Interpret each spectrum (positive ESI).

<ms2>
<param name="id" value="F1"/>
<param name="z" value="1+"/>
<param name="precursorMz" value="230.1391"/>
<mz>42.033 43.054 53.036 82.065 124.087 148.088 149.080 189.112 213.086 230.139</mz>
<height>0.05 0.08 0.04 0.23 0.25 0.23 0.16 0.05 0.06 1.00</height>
<label>"C2H4N+ (C10H12N4 lost)" "C3H7+ (C9H9N5 lost)" "" "C5H8N+ (C7H8N4 lost)" "C6H10N3+ (C6H6N2 lost)" "C8H10N3+ (C4H6N2 lost)" "" "C10H13N4+ (C2H3N lost)" "" "precursor"</label>
</ms2>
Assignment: Composition C12H16N5+; not identified further. Likely class: Diazines.

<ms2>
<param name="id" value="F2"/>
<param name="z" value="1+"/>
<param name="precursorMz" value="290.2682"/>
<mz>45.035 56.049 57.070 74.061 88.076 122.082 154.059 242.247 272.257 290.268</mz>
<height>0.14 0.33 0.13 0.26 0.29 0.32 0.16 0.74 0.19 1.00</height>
<label>"" "C3H6N+" "C4H9+" "C3H8NO+" "C4H10NO+" "" "" "C15H32NO+ (CH4O2 lost)" "C16H34NO2+ (H2O lost)" "precursor"</label>
</ms2>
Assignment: Composition C16H36NO3+; not identified further. Likely class: Organonitrogen compounds.
Possible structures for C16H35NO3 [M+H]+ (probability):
  N,N-bis(2-hydroxyethyl)dodecan-1-amine oxide, CCCCCCCCCCCC[N+]([O-])(CCO)CCO 0.52
  other 0.48

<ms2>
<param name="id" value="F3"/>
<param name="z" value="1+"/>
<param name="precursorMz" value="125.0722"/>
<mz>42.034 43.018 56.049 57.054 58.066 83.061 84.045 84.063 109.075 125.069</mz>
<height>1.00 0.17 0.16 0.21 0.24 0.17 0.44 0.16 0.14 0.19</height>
<label>"C2H4N+ (C4H5NO lost)" "C2H3O+ (C4H6N2 lost)" "C3H6N+ (C3H3NO lost)" "" "" "C4H7N2+ (C2H2O lost)" "C4H6NO+ (C2H3N lost)" "" "" "precursor"</label>
</ms2>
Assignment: Composition C6H9N2O+; not identified further.

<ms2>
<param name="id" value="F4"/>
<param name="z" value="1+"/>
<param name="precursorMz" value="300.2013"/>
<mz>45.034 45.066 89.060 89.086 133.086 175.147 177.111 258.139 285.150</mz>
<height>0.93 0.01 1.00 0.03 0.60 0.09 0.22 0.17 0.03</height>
<label>"C2H5O+" "" "C4H9O2+ (*CCOCCO)" "" "C6H13O3+ (*CCOCCOCCO)" "" "" "" ""</label>
</ms2>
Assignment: C12H26O7, seen as [M+NH4]+; assigned to Hexaethylene glycol, OCCOCCOCCOCCOCCOCCO.
Possible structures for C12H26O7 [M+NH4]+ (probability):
  Hexaethylene glycol, OCCOCCOCCOCCOCCOCCO 0.90
  other 0.10

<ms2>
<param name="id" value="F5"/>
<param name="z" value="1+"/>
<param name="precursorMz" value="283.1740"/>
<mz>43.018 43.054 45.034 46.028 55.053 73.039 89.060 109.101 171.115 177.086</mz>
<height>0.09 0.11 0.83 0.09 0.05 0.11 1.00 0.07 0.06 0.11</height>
<label>"C2H3O+" "C3H7+" "C2H5O+" "" "" "" "C4H9O2+ (*CCOCCO)" "C8H13+ (C4H14O7 lost)" "" ""</label>
</ms2>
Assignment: C12H26O7, seen as [M+H]+; assigned to Hexaethylene glycol, OCCOCCOCCOCCOCCOCCO. Likely class: Organooxygen compounds.
Possible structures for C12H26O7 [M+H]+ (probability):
  Hexaethylene glycol, OCCOCCOCCOCCOCCOCCO 0.93
  other 0.07

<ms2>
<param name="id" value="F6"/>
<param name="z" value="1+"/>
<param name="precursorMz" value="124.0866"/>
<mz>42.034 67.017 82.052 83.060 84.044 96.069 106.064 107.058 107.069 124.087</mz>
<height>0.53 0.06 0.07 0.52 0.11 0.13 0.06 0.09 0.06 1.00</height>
<label>"C2H4N+ (C4H6N2 lost)" "" "" "C4H7N2+ (C2H3N lost)" "" "" "" "" "" "precursor"</label>
</ms2>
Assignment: Composition C6H10N3+; not identified further.

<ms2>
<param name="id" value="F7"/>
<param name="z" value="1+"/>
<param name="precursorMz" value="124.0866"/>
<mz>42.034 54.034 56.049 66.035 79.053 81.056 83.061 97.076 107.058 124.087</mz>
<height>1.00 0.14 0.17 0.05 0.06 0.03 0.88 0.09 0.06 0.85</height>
<label>"C2H4N+ (C4H6N2 lost)" "C3H4N+ (C3H6N2 lost)" "C3H6N+ (C3H4N2 lost)" "" "" "" "C4H7N2+ (C2H3N lost)" "C5H9N2+ (HCN lost)" "" "precursor"</label>
</ms2>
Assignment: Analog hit: 2,3,5-Trimethylpyrazine | Cc1cnc(C)c(C)n1 | [M+H]+ | delta +0.9952 | +N -CH. Likely C6H9N3, observed as [M+H]+. The scaffold is a hypothesis.

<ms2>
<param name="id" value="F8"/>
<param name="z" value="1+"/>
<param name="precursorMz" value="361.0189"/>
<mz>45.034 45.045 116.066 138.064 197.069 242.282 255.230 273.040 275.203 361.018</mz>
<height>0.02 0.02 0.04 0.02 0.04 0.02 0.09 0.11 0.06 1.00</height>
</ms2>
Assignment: No confident match or formula.

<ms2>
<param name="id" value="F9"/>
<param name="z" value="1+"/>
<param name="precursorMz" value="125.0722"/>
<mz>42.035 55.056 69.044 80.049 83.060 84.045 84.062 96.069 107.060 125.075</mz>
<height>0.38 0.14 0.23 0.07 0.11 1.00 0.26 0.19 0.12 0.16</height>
<label>"C2H4N+ (C4H5NO lost)" "" "C3H5N2+ (C3H4O lost)" "C5H6N+ (CH3NO lost)" "C4H7N2+ (C2H2O lost)" "C4H6NO+ (C2H3N lost)" "" "" "C6H7N2+ (H2O lost)" ""</label>
</ms2>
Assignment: Composition C6H9N2O+; not identified further.

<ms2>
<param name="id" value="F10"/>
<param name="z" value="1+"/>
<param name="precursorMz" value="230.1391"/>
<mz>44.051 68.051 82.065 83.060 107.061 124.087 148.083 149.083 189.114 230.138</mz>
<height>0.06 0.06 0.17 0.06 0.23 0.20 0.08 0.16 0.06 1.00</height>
<label>"" "" "C5H8N+ (C7H8N4 lost)" "C4H7N2+ (C8H9N3 lost)" "C6H7N2+ (C6H9N3 lost)" "C6H10N3+ (C6H6N2 lost)" "" "C7H9N4+ (C5H7N lost)" "C10H13N4+ (C2H3N lost)" "precursor"</label>
</ms2>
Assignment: Composition C12H16N5+; not identified further. Likely class: Diazines.

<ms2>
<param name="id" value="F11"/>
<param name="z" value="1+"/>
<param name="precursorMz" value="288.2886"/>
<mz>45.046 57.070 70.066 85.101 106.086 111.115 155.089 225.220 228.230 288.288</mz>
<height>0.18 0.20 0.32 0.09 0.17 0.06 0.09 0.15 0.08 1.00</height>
<label>"" "C4H9+" "" "C6H13+" "" "" "" "C15H29O+ (C2H9NO lost)" "C14H30NO+ (C3H8O lost)" "precursor"</label>
</ms2>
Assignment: Composition C17H38NO2+; not identified further. Likely class: Fatty Acyls.

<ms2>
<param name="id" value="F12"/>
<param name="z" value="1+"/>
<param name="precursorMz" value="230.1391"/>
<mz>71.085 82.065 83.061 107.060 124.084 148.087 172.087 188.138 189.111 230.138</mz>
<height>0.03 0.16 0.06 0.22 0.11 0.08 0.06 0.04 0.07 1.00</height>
<label>"C5H11+ (C7H5N5 lost)" "C5H8N+ (C7H8N4 lost)" "C4H7N2+ (C8H9N3 lost)" "C6H7N2+ (C6H9N3 lost)" "" "C8H10N3+ (C4H6N2 lost)" "C10H10N3+ (C2H6N2 lost)" "" "" "precursor"</label>
</ms2>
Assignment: Composition C12H16N5+; not identified further. Likely class: Diazines.

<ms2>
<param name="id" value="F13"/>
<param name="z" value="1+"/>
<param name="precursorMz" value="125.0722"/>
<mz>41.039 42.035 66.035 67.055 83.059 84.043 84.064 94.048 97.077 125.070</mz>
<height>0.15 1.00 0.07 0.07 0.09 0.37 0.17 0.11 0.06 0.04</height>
<label>"C3H5+ (C3H4N2O lost)" "C2H4N+ (C4H5NO lost)" "" "C5H7+ (CH2N2O lost)" "" "" "" "" "C5H9N2+ (CO lost)" "precursor"</label>
</ms2>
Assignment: Composition C6H9N2O+; not identified further.

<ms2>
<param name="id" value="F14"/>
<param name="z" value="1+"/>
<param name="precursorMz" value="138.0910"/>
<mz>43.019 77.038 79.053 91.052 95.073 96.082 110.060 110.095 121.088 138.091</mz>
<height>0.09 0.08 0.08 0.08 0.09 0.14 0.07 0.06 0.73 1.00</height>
<label>"C2H3O+ (C6H9N lost)" "C6H5+ (C2H7NO lost)" "" "" "" "" "C6H8NO+ (C2H4 lost)" "C7H12N+ (CO lost)" "C8H11N+•" "precursor"</label>
</ms2>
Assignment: C8H12NO+; most likely C8H11NO as [M+H]+. No structure assigned.
Possible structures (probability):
  2,4,6-Trimethylpyridine 1-oxide, Cc1cc(C)[n+]([O-])c(C)c1 as [M+H]+ 0.25
  1-hydroxy-2,4,5-trimethylpyridin-1-ium, Cc1cc(C)[n+](O)cc1C as [M]+ 0.13
  1-hydroxy-2,3,6-trimethylpyridin-1-ium, Cc1ccc(C)[n+](O)c1C as [M]+ 0.09
  1-hydroxy-2,3,4-trimethylpyridin-1-ium, Cc1cc[n+](O)c(C)c1C as [M]+ 0.07
  2,3,5-trimethyl-1-oxidopyridin-1-ium, Cc1cc(C)c(C)[n+]([O-])c1 as [M+H]+ 0.04
  other 0.42

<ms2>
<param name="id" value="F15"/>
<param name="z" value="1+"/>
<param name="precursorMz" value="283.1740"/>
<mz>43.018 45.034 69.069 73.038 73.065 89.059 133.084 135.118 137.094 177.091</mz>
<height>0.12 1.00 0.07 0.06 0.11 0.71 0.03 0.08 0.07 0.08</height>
<label>"C2H3O+" "C2H5O+" "C5H9+" "" "C4H9O+" "C4H9O2+ (*CCOCCO)" "" "" "" ""</label>
</ms2>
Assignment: C12H26O7, seen as [M+H]+; assigned to Hexaethylene glycol, OCCOCCOCCOCCOCCOCCO. Likely class: Organooxygen compounds.
Possible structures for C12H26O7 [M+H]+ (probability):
  Hexaethylene glycol, OCCOCCOCCOCCOCCOCCO 0.94
  other 0.06

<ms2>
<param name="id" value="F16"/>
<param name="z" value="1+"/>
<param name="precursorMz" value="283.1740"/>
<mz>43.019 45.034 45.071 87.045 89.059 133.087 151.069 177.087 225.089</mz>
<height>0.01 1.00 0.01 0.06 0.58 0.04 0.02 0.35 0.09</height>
<label>"" "C2H5O+" "" "C4H7O2+ (C8H20O5 lost)" "C4H9O2+ (*CCOCCO)" "C6H13O3+ (*CCOCCOCCO)" "" "" ""</label>
</ms2>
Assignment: C12H26O7, seen as [M+H]+; assigned to Hexaethylene glycol, OCCOCCOCCOCCOCCOCCO. Likely class: Organooxygen compounds.
Possible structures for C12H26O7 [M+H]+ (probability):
  Hexaethylene glycol, OCCOCCOCCOCCOCCOCCO 0.96
  other 0.04

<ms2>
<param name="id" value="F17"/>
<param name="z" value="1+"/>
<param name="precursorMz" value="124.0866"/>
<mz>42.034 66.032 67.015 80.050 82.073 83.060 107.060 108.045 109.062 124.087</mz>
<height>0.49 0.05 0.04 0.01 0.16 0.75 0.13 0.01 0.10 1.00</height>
<label>"C2H4N+ (C4H6N2 lost)" "" "" "" "" "C4H7N2+ (C2H3N lost)" "C6H7N2+ (NH3 lost)" "" "C5H7N3+•" "precursor"</label>
</ms2>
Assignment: Composition C6H10N3+; not identified further.

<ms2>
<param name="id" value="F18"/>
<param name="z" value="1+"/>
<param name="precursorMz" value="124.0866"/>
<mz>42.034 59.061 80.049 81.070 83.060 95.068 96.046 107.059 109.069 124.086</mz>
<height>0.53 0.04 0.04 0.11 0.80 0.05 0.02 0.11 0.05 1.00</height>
<label>"C2H4N+ (C4H6N2 lost)" "C2H7N2+ (C4H3N lost)" "C5H6N+ (CH4N2 lost)" "" "C4H7N2+ (C2H3N lost)" "" "" "C6H7N2+ (NH3 lost)" "" "precursor"</label>
</ms2>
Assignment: Composition C6H10N3+; not identified further.

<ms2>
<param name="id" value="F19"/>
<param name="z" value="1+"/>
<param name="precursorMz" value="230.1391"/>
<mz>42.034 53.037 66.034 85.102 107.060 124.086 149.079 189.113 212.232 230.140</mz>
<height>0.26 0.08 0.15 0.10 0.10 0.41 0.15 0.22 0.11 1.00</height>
<label>"C2H4N+ (C10H12N4 lost)" "" "C4H4N+ (C8H12N4 lost)" "C6H13+ (C6H3N5 lost)" "C6H7N2+ (C6H9N3 lost)" "C6H10N3+ (C6H6N2 lost)" "" "C10H13N4+ (C2H3N lost)" "" "precursor"</label>
</ms2>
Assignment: Composition C12H16N5+; not identified further. Likely class: Diazines.

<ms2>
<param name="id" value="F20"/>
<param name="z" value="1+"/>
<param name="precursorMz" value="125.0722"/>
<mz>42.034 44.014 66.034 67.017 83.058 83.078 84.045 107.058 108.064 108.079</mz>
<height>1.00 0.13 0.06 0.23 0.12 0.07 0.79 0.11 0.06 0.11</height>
<label>"C2H4N+ (C4H5NO lost)" "CH2NO+ (C5H7N lost)" "C4H4N+ (C2H5NO lost)" "C4H3O+ (C2H6N2 lost)" "" "" "C4H6NO+ (C2H3N lost)" "" "" ""</label>
</ms2>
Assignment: Composition C6H9N2O+; not identified further.

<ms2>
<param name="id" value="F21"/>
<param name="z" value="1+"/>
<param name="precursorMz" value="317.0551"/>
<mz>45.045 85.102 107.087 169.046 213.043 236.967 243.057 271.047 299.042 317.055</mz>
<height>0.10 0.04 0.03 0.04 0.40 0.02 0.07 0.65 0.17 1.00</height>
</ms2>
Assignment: No confident match or formula.

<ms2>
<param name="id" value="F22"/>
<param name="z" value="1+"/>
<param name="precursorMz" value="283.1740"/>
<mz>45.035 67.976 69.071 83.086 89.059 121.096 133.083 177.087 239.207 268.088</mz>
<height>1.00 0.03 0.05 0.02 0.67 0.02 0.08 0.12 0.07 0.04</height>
<label>"C2H5O+" "" "" "" "C4H9O2+ (*CCOCCO)" "" "" "" "" ""</label>
</ms2>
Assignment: C12H26O7, seen as [M+H]+; assigned to Hexaethylene glycol, OCCOCCOCCOCCOCCOCCO. Likely class: Organooxygen compounds.
Possible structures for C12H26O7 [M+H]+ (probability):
  Hexaethylene glycol, OCCOCCOCCOCCOCCOCCO 0.96
  other 0.04

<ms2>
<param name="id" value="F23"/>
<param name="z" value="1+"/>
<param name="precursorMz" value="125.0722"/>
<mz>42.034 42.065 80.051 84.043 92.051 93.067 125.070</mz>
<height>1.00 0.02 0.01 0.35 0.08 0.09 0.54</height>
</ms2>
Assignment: Unknown.

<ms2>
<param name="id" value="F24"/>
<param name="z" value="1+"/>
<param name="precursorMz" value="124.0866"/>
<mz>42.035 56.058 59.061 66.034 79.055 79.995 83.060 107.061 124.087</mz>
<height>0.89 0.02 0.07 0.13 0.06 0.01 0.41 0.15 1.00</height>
<label>"C2H4N+ (C4H6N2 lost)" "" "C2H7N2+ (C4H3N lost)" "C4H4N+ (C2H6N2 lost)" "" "" "C4H7N2+ (C2H3N lost)" "C6H7N2+ (NH3 lost)" "precursor"</label>
</ms2>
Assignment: Composition C6H10N3+; not identified further.

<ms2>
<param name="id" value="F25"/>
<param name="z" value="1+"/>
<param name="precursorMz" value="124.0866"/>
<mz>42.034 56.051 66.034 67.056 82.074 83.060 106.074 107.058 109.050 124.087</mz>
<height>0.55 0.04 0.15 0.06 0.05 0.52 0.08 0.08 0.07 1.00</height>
<label>"C2H4N+ (C4H6N2 lost)" "" "C4H4N+ (C2H6N2 lost)" "" "" "C4H7N2+ (C2H3N lost)" "" "" "" "precursor"</label>
</ms2>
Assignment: Composition C6H10N3+; not identified further.

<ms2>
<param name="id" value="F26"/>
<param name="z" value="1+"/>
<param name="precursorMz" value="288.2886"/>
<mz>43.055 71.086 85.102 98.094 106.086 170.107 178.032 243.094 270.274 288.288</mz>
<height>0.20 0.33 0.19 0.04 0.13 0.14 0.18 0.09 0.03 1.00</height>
<label>"C3H7+" "C5H11+" "C6H13+" "" "" "" "" "" "" "precursor"</label>
</ms2>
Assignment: Composition C17H38NO2+; not identified further.

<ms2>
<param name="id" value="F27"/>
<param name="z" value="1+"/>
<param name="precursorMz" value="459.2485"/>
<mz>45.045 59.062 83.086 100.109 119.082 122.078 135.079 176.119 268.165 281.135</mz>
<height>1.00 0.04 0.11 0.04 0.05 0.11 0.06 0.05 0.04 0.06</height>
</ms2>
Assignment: No confident match or formula.

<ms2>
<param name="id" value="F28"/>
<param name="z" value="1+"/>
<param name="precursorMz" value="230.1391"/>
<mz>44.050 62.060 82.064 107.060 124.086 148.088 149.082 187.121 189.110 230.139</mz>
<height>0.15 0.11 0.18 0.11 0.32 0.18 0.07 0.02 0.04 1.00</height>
<label>"C2H6N+ (C10H10N4 lost)" "" "" "C6H7N2+ (C6H9N3 lost)" "C6H10N3+ (C6H6N2 lost)" "" "C7H9N4+ (C5H7N lost)" "" "" "precursor"</label>
</ms2>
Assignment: Composition C12H16N5+; not identified further. Likely class: Diazines.

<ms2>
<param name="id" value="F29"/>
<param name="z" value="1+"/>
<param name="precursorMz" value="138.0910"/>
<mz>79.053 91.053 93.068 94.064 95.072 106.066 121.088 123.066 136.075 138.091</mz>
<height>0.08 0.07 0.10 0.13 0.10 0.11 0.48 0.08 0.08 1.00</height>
<label>"C6H7+ (C2H5NO lost)" "C7H7+ (CH5NO lost)" "" "C6H8N+ (C2H4O lost)" "" "C7H8N+ (CH4O lost)" "C8H11N+•" "" "" "precursor"</label>
</ms2>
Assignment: Composition C8H12NO+; not identified further.
Possible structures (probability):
  2,4,6-Trimethylpyridine 1-oxide, Cc1cc(C)[n+]([O-])c(C)c1 as [M+H]+ 0.24
  1-hydroxy-2,4,5-trimethylpyridin-1-ium, Cc1cc(C)[n+](O)cc1C as [M]+ 0.13
  1-hydroxy-2,3,6-trimethylpyridin-1-ium, Cc1ccc(C)[n+](O)c1C as [M]+ 0.09
  1-hydroxy-2,3,4-trimethylpyridin-1-ium, Cc1cc[n+](O)c(C)c1C as [M]+ 0.07
  2,3,5-trimethyl-1-oxidopyridin-1-ium, Cc1cc(C)c(C)[n+]([O-])c1 as [M+H]+ 0.04
  other 0.43

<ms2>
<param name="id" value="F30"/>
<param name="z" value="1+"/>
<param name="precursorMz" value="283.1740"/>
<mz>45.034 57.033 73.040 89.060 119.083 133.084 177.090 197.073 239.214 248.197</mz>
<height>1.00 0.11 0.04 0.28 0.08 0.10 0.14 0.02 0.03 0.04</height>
<label>"C2H5O+" "C3H5O+" "" "C4H9O2+ (*CCOCCO)" "" "" "" "" "" ""</label>
</ms2>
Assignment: C12H26O7, seen as [M+H]+; assigned to Hexaethylene glycol, OCCOCCOCCOCCOCCOCCO. Likely class: Organooxygen compounds.
Possible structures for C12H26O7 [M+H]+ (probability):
  Hexaethylene glycol, OCCOCCOCCOCCOCCOCCO 0.94
  other 0.06

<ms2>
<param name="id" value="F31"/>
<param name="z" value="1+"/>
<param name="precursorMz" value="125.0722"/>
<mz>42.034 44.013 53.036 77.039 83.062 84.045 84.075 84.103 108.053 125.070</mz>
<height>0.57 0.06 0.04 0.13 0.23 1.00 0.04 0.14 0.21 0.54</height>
<label>"C2H4N+ (C4H5NO lost)" "CH2NO+ (C5H7N lost)" "" "" "" "C4H6NO+ (C2H3N lost)" "" "" "" "precursor"</label>
</ms2>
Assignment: Composition C6H9N2O+; not identified further.

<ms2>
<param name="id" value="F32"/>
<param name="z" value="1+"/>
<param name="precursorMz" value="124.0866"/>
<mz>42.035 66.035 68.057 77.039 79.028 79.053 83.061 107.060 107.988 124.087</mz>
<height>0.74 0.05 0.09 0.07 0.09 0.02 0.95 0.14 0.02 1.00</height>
<label>"C2H4N+ (C4H6N2 lost)" "C4H4N+ (C2H6N2 lost)" "" "" "C4H3N2+ (C2H7N lost)" "" "C4H7N2+ (C2H3N lost)" "C6H7N2+ (NH3 lost)" "" "precursor"</label>
</ms2>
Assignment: Composition C6H10N3+; not identified further.

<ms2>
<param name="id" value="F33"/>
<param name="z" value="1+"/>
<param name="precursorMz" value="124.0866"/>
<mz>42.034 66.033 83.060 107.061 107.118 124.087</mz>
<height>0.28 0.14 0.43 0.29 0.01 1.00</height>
<label>"C2H4N+ (C4H6N2 lost)" "C4H4N+ (C2H6N2 lost)" "C4H7N2+ (C2H3N lost)" "" "" "precursor"</label>
</ms2>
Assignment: Composition C6H10N3+; not identified further.

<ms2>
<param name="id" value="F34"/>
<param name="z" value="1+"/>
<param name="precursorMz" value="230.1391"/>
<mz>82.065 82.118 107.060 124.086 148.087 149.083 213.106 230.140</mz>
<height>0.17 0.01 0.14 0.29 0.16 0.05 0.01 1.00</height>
<label>"C5H8N+ (C7H8N4 lost)" "" "C6H7N2+ (C6H9N3 lost)" "C6H10N3+ (C6H6N2 lost)" "C8H10N3+ (C4H6N2 lost)" "C7H9N4+ (C5H7N lost)" "" "precursor"</label>
</ms2>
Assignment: Composition C12H16N5+; not identified further. Likely class: Diazines.

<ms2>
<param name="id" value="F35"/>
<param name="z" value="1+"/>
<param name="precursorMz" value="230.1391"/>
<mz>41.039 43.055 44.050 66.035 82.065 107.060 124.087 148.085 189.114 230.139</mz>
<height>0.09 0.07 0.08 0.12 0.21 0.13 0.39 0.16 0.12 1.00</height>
<label>"C3H5+ (C9H11N5 lost)" "C3H7+ (C9H9N5 lost)" "C2H6N+ (C10H10N4 lost)" "C4H4N+ (C8H12N4 lost)" "C5H8N+ (C7H8N4 lost)" "C6H7N2+ (C6H9N3 lost)" "C6H10N3+ (C6H6N2 lost)" "" "C10H13N4+ (C2H3N lost)" "precursor"</label>
</ms2>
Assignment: Composition C12H16N5+; not identified further. Likely class: Diazines.

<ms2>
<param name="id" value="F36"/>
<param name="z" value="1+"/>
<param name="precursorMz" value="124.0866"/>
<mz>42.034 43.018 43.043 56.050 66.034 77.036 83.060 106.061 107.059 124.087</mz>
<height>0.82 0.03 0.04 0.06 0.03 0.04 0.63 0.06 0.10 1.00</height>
<label>"C2H4N+ (C4H6N2 lost)" "" "" "C3H6N+ (C3H4N2 lost)" "" "" "C4H7N2+ (C2H3N lost)" "" "C6H7N2+ (NH3 lost)" "precursor"</label>
</ms2>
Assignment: Composition C6H10N3+; not identified further.

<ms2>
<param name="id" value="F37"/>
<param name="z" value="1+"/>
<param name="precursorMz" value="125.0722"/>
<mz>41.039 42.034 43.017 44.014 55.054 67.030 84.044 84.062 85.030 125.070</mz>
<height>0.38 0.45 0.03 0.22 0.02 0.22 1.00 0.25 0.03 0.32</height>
<label>"C3H5+ (C3H4N2O lost)" "C2H4N+ (C4H5NO lost)" "" "CH2NO+ (C5H7N lost)" "" "C3H3N2+ (C3H6O lost)" "C4H6NO+ (C2H3N lost)" "" "" "precursor"</label>
</ms2>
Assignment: Composition C6H9N2O+; not identified further.

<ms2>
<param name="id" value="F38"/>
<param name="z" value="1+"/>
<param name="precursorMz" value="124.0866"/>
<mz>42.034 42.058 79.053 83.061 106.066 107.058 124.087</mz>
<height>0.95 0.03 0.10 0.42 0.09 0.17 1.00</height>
<label>"C2H4N+ (C4H6N2 lost)" "" "" "C4H7N2+ (C2H3N lost)" "" "" "precursor"</label>
</ms2>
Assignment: Composition C6H10N3+; not identified further.

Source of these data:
Sample origin: Homo sapiens
MS platform: 6545 Q-TOF LC/MS
Project: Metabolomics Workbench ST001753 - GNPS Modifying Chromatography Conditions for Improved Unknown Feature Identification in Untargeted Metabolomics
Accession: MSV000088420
